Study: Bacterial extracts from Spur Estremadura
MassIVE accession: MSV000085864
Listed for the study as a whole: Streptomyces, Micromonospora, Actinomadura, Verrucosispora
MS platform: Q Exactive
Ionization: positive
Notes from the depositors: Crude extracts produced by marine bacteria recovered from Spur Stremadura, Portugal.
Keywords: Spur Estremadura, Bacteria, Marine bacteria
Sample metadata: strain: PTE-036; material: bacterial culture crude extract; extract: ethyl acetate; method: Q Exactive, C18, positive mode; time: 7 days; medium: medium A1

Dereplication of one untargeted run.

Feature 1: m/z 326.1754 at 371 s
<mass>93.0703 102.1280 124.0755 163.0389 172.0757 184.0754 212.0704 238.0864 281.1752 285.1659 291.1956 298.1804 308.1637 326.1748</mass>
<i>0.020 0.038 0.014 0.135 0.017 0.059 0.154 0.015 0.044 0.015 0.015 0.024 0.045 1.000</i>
<ion>"C7H9+" "C6H16N+" "C7H10NO+" "C9H7O3+" "C11H10NO+" "C12H10NO+" "C13H10NO2+" "C15H12NO2+ (loss of C5H12O)" "" "" "" "C19H24NO2+ (loss of CO)" "C20H22NO2+ (loss of H2O)" "precursor"</ion>
Assignment: Formula only (level 4): ion C20H24NO3+; adduct uncertain.

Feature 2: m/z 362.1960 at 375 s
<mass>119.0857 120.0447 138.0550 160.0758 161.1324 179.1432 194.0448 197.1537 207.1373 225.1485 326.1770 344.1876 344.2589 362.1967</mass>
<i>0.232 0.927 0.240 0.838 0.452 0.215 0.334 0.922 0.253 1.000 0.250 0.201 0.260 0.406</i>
<ion>"C9H11+" "C7H6NO+" "C7H8NO2+" "C10H10NO+" "C12H17+" "C12H19O+" "C9H8NO4+" "C12H21O2+" "C13H19O2+" "C13H21O3+" "" "" "" "precursor"</ion>
Assignment: Ion C20H28NO5+, likely [M+H]+ of C20H27NO5; structure open.

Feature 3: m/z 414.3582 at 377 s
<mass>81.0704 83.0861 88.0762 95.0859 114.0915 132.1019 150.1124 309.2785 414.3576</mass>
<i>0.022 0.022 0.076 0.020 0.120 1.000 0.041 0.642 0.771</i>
<ion>"" "" "C4H10NO+" "" "C6H12NO+" "C6H14NO2+" "C6H16NO3+" "C20H37O2+" "precursor"</ion>
Assignment: Composition C24H48NO4+; not identified further. Likely class: Fatty Acyls.

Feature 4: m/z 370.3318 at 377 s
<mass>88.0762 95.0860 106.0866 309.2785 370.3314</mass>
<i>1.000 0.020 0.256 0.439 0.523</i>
<ion>"C4H10NO+" "" "C4H12NO2+" "C20H37O2+ (loss of C2H7NO)" "precursor"</ion>
Assignment: Lipid FA 18:1 amide of diethanolamine (C22H43NO3, [M+H]+); chains and positions are not fixed.

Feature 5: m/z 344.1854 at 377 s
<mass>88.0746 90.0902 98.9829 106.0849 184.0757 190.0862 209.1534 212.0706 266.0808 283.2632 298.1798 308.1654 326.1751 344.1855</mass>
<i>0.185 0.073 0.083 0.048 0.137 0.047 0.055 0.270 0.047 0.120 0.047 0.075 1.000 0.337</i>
<ion>"" "" "" "" "C12H10NO+" "C11H12NO2+" "C13H21O2+" "C13H10NO2+" "" "" "C19H24NO2+ (loss of CH2O2)" "C20H22NO2+ (loss of 2 H2O)" "C20H24NO3+ (loss of H2O)" "precursor"</ion>
Assignment: Composition C20H26NO4+; not identified further.
